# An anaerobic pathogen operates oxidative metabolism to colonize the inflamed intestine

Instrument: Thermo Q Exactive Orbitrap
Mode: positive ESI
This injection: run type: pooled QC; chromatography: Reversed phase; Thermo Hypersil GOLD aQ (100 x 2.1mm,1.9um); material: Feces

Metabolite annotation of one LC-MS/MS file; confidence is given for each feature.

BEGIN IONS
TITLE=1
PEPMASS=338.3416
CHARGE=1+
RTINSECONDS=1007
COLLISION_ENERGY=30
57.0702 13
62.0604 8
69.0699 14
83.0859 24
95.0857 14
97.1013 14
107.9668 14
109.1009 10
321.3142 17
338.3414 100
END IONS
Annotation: [M+H]+ of FA 22:1 amide, C22H43NO. Estimated probability 0.90.
Peak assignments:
  m/z 57.0702 C4H9+
  m/z 62.0604 C2H8NO+
  m/z 69.0699 C5H9+
  m/z 83.0859 C6H11+
  m/z 95.0857 C7H11+
  m/z 97.1013 C7H13+
  m/z 109.1009 C8H13+
  m/z 338.3414 C22H44NO+ (precursor)

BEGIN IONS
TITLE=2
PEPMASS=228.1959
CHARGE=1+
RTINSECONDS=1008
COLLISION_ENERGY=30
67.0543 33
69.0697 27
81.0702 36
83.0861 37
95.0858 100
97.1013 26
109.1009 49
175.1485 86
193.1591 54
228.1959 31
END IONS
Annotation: The ion is C13H26NO2+. Estimated probability 1.00.
Peak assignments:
  m/z 67.0543 C5H7+
  m/z 69.0697 C5H9+
  m/z 81.0702 C6H9+
  m/z 83.0861 C6H11+
  m/z 95.0858 C7H11+
  m/z 97.1013 C7H13+
  m/z 109.1009 C8H13+
  m/z 175.1485 C13H19+ (loss of 2 H2O + NH3)
  m/z 193.1591 C13H21O+ (loss of H2O + NH3)
  m/z 228.1959 C13H26NO2+ (precursor)

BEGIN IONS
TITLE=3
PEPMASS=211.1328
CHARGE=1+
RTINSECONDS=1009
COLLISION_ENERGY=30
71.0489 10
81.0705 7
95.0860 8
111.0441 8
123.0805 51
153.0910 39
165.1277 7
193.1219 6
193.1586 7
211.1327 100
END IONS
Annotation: The ion is C12H19O3+. Estimated probability 1.00.
Peak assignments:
  m/z 71.0489 C4H7O+
  m/z 81.0705 C6H9+
  m/z 95.0860 C7H11+
  m/z 111.0441 C6H7O2+
  m/z 123.0805 C8H11O+ (loss of C4H8O2)
  m/z 153.0910 C9H13O2+ (loss of C3H6O)
  m/z 165.1277 C11H17O+ (loss of CH2O2)
  m/z 193.1219 C12H17O2+ (loss of H2O)
  m/z 211.1327 C12H19O3+ (precursor)

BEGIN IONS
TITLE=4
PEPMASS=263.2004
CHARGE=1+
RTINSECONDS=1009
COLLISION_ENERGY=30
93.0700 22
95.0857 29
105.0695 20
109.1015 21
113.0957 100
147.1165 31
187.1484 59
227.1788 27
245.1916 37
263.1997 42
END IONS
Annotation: The ion is C17H27O2+. Estimated probability 0.99.
Peak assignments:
  m/z 93.0700 C7H9+
  m/z 95.0857 C7H11+
  m/z 105.0695 C8H9+
  m/z 109.1015 C8H13+
  m/z 113.0957 C7H13O+
  m/z 147.1165 C11H15+
  m/z 187.1484 C14H19+ (loss of C3H8O2)
  m/z 227.1788 C17H23+ (loss of 2 H2O)
  m/z 263.1997 C17H27O2+ (precursor)

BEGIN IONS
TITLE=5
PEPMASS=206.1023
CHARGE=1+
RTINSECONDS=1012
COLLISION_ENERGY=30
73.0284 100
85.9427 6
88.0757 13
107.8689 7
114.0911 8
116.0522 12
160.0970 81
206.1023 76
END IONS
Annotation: C8H16NO5+; most likely C8H15NO5 as [M+H]+. No structure assigned. Likely class: Carboxylic acids and derivatives. Estimated probability 0.88.
Structure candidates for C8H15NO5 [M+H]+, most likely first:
  O=COCCN(CCO)CCOC=O (in silico) (0.12)
  other (0.88)
Peak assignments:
  m/z 73.0284 C3H5O2+
  m/z 88.0757 C4H10NO+
  m/z 114.0911 C6H12NO+ (loss of C2H4O4)
  m/z 160.0970 C7H14NO3+ (loss of CH2O2)
  m/z 206.1023 C8H16NO5+ (precursor)

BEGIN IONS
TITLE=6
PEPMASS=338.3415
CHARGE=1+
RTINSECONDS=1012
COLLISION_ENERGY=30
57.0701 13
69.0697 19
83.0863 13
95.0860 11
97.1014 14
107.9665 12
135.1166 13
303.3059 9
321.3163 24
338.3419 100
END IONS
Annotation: The ion is C22H44NO+. Estimated probability 1.00.
Peak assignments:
  m/z 57.0701 C4H9+
  m/z 69.0697 C5H9+
  m/z 83.0863 C6H11+
  m/z 95.0860 C7H11+
  m/z 97.1014 C7H13+
  m/z 135.1166 C10H15+
  m/z 303.3059 C22H39+ (loss of H2O + NH3)
  m/z 321.3163 C22H41O+ (loss of NH3)
  m/z 338.3419 C22H44NO+ (precursor)

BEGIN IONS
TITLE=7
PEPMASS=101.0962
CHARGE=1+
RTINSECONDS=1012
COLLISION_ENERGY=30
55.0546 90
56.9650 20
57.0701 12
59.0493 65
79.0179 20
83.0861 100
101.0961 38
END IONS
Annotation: C6H13O+; most likely C6H12O as [M+H]+. No structure assigned. Estimated probability 0.72.
Peak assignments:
  m/z 55.0546 C4H7+ (loss of C2H6O)
  m/z 57.0701 C4H9+ (loss of C2H4O)
  m/z 59.0493 C3H7O+ (loss of C3H6)
  m/z 83.0861 C6H11+ (loss of H2O)
  m/z 101.0961 C6H13O+ (precursor)

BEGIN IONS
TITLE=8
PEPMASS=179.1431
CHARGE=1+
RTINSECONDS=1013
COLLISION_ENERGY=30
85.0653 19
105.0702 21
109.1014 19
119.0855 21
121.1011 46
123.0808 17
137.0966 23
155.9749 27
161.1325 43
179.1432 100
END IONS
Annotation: The ion is C12H19O+. Estimated probability 0.98.
Structure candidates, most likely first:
  1,3,3-trimethyl-2,6,7,7a-tetrahydro-1H-inden-5-one, CC1CC(C)(C)C2=CC(=O)CCC21 as [M+H]+ (0.11)
  4-(6,6-dimethylcyclohexen-1-yl)but-3-en-2-one, CC(=O)C=CC1=CCCCC1(C)C as [M+H]+ (0.10)
  5,8-dimethyl-4,4a,5,6,7,8-hexahydro-3H-naphthalen-2-one, CC1CCC(C)C2CCC(=O)C=C12 as [M+H]+ (0.09)
  6-Dodecen-4-olide, CCCCCC=CCC1CCC(=O)O1 as [M+H-H2O]+ (0.07)
  4-(4,6-dimethylcyclohex-3-en-1-yl)but-3-en-2-one, CC(=O)C=CC1CC=C(C)CC1C as [M+H]+ (0.06)
  other (0.57)
Peak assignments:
  m/z 85.0653 C5H9O+ (loss of C7H10)
  m/z 105.0702 C8H9+ (loss of C4H10O)
  m/z 109.1014 C8H13+ (loss of C4H6O)
  m/z 119.0855 C9H11+ (loss of C3H8O)
  m/z 121.1011 C9H13+ (loss of C3H6O)
  m/z 123.0808 C8H11O+ (loss of C4H8)
  m/z 137.0966 C9H13O+ (loss of C3H6)
  m/z 161.1325 C12H17+ (loss of H2O)
  m/z 179.1432 C12H19O+ (precursor)

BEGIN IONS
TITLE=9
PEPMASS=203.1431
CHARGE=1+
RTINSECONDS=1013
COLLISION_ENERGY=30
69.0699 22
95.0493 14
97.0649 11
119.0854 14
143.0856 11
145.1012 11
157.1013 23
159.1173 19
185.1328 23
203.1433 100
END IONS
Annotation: The ion is C14H19O+. Estimated probability 1.00.
Peak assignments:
  m/z 69.0699 C5H9+
  m/z 95.0493 C6H7O+
  m/z 97.0649 C6H9O+
  m/z 119.0854 C9H11+ (loss of C5H8O)
  m/z 143.0856 C11H11+ (loss of C3H8O)
  m/z 145.1012 C11H13+ (loss of C3H6O)
  m/z 157.1013 C12H13+ (loss of C2H6O)
  m/z 159.1173 C12H15+ (loss of C2H4O)
  m/z 185.1328 C14H17+ (loss of H2O)
  m/z 203.1433 C14H19O+ (precursor)

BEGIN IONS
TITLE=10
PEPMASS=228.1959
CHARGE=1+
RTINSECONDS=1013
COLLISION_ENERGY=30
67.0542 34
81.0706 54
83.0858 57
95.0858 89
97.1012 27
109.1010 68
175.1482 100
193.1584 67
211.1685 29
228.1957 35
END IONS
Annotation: The ion is C13H26NO2+. Estimated probability 1.00.
Peak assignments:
  m/z 67.0542 C5H7+
  m/z 81.0706 C6H9+
  m/z 83.0858 C6H11+
  m/z 95.0858 C7H11+
  m/z 97.1012 C7H13+
  m/z 109.1010 C8H13+
  m/z 175.1482 C13H19+ (loss of 2 H2O + NH3)
  m/z 193.1584 C13H21O+ (loss of H2O + NH3)
  m/z 211.1685 C13H23O2+ (loss of NH3)
  m/z 228.1957 C13H26NO2+ (precursor)

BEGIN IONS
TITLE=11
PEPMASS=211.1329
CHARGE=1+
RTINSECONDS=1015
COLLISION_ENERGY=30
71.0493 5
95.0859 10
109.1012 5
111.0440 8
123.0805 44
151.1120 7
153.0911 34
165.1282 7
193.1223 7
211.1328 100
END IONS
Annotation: The ion is C12H19O3+. Estimated probability 1.00.
Peak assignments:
  m/z 71.0493 C4H7O+
  m/z 95.0859 C7H11+
  m/z 109.1012 C8H13+
  m/z 111.0440 C6H7O2+
  m/z 123.0805 C8H11O+ (loss of C4H8O2)
  m/z 151.1120 C10H15O+ (loss of C2H4O2)
  m/z 153.0911 C9H13O2+ (loss of C3H6O)
  m/z 165.1282 C11H17O+ (loss of CH2O2)
  m/z 193.1223 C12H17O2+ (loss of H2O)
  m/z 211.1328 C12H19O3+ (precursor)

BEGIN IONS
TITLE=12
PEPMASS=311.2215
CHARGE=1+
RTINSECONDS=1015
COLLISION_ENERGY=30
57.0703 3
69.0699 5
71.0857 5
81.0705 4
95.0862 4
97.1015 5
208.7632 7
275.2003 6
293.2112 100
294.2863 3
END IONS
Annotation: The ion is C18H31O4+. Estimated probability 0.99.
Peak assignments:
  m/z 69.0699 C5H9+
  m/z 71.0857 C5H11+
  m/z 97.1015 C7H13+
  m/z 275.2003 C18H27O2+ (loss of 2 H2O)
  m/z 293.2112 C18H29O3+ (loss of H2O)

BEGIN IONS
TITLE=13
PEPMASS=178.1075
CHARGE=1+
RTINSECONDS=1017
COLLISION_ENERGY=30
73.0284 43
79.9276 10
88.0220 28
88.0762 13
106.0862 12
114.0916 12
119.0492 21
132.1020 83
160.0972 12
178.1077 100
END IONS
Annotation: The ion is C7H16NO4+. Likely class: Carboxylic acids and derivatives. Estimated probability 1.00.
Structure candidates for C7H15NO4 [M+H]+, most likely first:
  2-[bis(2-hydroxyethyl)amino]ethyl formate, O=COCCN(CCO)CCO (0.21)
  other (0.79)
Peak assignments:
  m/z 73.0284 C3H5O2+
  m/z 88.0762 C4H10NO+ (loss of C3H6O3)
  m/z 106.0862 C4H12NO2+ (loss of C3H4O2)
  m/z 114.0916 C6H12NO+ (loss of CH2O2 + H2O)
  m/z 132.1020 C6H14NO2+ (loss of CH2O2)
  m/z 160.0972 C7H14NO3+ (loss of H2O)
  m/z 178.1077 C7H16NO4+ (precursor)

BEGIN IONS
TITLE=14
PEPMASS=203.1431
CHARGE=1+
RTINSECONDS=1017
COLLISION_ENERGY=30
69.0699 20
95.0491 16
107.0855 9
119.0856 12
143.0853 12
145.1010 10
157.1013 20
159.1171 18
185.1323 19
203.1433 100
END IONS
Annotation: The ion is C14H19O+. Estimated probability 1.00.
Peak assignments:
  m/z 69.0699 C5H9+
  m/z 95.0491 C6H7O+
  m/z 107.0855 C8H11+ (loss of C6H8O)
  m/z 119.0856 C9H11+ (loss of C5H8O)
  m/z 143.0853 C11H11+ (loss of C3H8O)
  m/z 145.1010 C11H13+ (loss of C3H6O)
  m/z 157.1013 C12H13+ (loss of C2H6O)
  m/z 159.1171 C12H15+ (loss of C2H4O)
  m/z 185.1323 C14H17+ (loss of H2O)
  m/z 203.1433 C14H19O+ (precursor)

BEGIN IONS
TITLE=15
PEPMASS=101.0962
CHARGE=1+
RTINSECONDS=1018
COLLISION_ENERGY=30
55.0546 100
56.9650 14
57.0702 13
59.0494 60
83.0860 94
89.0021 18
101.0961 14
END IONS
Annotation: C6H13O+; most likely C6H12O as [M+H]+. No structure assigned. Estimated probability 0.72.
Peak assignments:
  m/z 55.0546 C4H7+ (loss of C2H6O)
  m/z 57.0702 C4H9+ (loss of C2H4O)
  m/z 59.0494 C3H7O+ (loss of C3H6)
  m/z 83.0860 C6H11+ (loss of H2O)
  m/z 101.0961 C6H13O+ (precursor)

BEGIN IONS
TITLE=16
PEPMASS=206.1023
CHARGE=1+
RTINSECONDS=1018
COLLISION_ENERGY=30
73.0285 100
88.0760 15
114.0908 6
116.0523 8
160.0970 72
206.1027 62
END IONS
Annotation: C8H16NO5+; most likely C8H15NO5 as [M+H]+. No structure assigned. Likely class: Carboxylic acids and derivatives. Estimated probability 0.89.
Structure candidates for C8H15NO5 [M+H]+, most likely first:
  O=COCCN(CCO)CCOC=O (in silico) (0.12)
  other (0.88)
Peak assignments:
  m/z 73.0285 C3H5O2+
  m/z 88.0760 C4H10NO+
  m/z 114.0908 C6H12NO+ (loss of C2H4O4)
  m/z 160.0970 C7H14NO3+ (loss of CH2O2)
  m/z 206.1027 C8H16NO5+ (precursor)

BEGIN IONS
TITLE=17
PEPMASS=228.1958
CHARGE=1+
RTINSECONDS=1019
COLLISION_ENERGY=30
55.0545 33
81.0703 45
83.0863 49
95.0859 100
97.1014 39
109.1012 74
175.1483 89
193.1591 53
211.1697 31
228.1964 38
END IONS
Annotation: The ion is C13H26NO2+. Likely class: Fatty Acyls. Estimated probability 1.00.
Peak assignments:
  m/z 55.0545 C4H7+
  m/z 81.0703 C6H9+
  m/z 83.0863 C6H11+
  m/z 95.0859 C7H11+
  m/z 97.1014 C7H13+
  m/z 109.1012 C8H13+
  m/z 175.1483 C13H19+ (loss of 2 H2O + NH3)
  m/z 193.1591 C13H21O+ (loss of H2O + NH3)
  m/z 211.1697 C13H23O2+ (loss of NH3)
  m/z 228.1964 C13H26NO2+ (precursor)

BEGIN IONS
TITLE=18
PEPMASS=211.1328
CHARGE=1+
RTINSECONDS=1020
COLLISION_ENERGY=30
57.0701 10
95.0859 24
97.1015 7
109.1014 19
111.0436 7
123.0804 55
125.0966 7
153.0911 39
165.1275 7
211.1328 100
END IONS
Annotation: The ion is C12H19O3+. Estimated probability 1.00.
Peak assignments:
  m/z 57.0701 C4H9+
  m/z 95.0859 C7H11+
  m/z 97.1015 C7H13+
  m/z 109.1014 C8H13+
  m/z 111.0436 C6H7O2+
  m/z 123.0804 C8H11O+ (loss of C4H8O2)
  m/z 125.0966 C8H13O+ (loss of C4H6O2)
  m/z 153.0911 C9H13O2+ (loss of C3H6O)
  m/z 165.1275 C11H17O+ (loss of CH2O2)
  m/z 211.1328 C12H19O3+ (precursor)

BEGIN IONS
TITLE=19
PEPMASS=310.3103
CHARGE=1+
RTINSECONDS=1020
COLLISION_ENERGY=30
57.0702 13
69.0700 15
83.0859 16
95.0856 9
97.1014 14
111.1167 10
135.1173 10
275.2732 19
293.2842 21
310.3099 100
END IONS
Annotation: The ion is C20H40NO+. Estimated probability 0.98.
Peak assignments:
  m/z 57.0702 C4H9+
  m/z 69.0700 C5H9+
  m/z 83.0859 C6H11+
  m/z 95.0856 C7H11+
  m/z 97.1014 C7H13+
  m/z 111.1167 C8H15+
  m/z 135.1173 C10H15+
  m/z 275.2732 C20H35+ (loss of H2O + NH3)
  m/z 293.2842 C20H37O+ (loss of NH3)
  m/z 310.3099 C20H40NO+ (precursor)

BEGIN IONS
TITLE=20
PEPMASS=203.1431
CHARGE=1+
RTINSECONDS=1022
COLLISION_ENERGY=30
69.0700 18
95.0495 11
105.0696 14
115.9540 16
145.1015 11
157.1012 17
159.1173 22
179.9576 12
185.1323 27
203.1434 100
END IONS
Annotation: The ion is C14H19O+. Estimated probability 0.98.
Peak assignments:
  m/z 69.0700 C5H9+
  m/z 95.0495 C6H7O+
  m/z 105.0696 C8H9+ (loss of C6H10O)
  m/z 145.1015 C11H13+ (loss of C3H6O)
  m/z 157.1012 C12H13+ (loss of C2H6O)
  m/z 159.1173 C12H15+ (loss of C2H4O)
  m/z 185.1323 C14H17+ (loss of H2O)
  m/z 203.1434 C14H19O+ (precursor)
